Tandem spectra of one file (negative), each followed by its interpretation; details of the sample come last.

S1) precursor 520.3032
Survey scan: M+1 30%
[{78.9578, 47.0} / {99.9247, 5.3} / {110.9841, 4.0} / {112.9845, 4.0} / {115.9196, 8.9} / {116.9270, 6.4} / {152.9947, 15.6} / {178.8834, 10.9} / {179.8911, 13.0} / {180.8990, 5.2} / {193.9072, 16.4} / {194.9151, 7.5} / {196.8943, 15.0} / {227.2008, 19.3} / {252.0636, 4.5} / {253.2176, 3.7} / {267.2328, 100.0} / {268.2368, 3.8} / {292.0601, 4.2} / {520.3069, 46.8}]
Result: Assigned ions: 267.2328 C17H31O2-, 227.2008 C14H27O2-, 152.9947 C3H6O5P-, 78.9578 O3P-. Likely formula C25H48NO8P ([M-H]-, ion C25H47NO8P-). Class: Glycerophospholipids. Retention 558 s. Energy setting: 40.
Chance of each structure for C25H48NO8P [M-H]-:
- CCCCCCCC=CCCCCCCCC(=O)OCC(O)COP(=O)(O)OCCNC(=O)CC, p=0.18
- other, p=0.82

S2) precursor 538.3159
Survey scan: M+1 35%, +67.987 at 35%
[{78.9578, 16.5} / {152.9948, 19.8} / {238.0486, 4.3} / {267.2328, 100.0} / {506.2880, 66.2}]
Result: Ion formula C25H49NO9P-; adduct and structure open. Class: Glycerophospholipids. Another ion of the same compound would help confirm this. Retention 557 s. Energy setting: 40.

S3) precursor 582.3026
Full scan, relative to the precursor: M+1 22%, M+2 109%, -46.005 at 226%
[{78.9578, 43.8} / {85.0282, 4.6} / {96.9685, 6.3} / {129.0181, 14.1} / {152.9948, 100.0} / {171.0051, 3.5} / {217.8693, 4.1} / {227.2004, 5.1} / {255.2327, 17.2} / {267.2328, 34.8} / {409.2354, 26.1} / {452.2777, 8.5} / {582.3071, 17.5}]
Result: Main product ions: 409.2354 C19H38O7P-, 267.2328 C17H31O2-, 255.2327 C16H31O2-, 152.9948 C3H6O5P-, 129.0181 C5H5O4-, 78.9578 O3P-. Ion formula C26H49NO11P-; adduct and structure open. Class: Glycerophospholipids. Retention 561 s. Energy setting: 40.

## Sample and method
Organism: Edwardsiella tarda
Acquired on: Agilent 6470A
Preparation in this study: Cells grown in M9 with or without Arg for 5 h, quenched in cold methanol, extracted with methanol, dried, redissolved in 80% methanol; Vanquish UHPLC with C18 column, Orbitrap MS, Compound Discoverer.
Strain: ATCC 15947
Material: Bacterial cells
Medium: M9 minimal medium
Treatment: control (no arginine)
Time: 5 h
Title: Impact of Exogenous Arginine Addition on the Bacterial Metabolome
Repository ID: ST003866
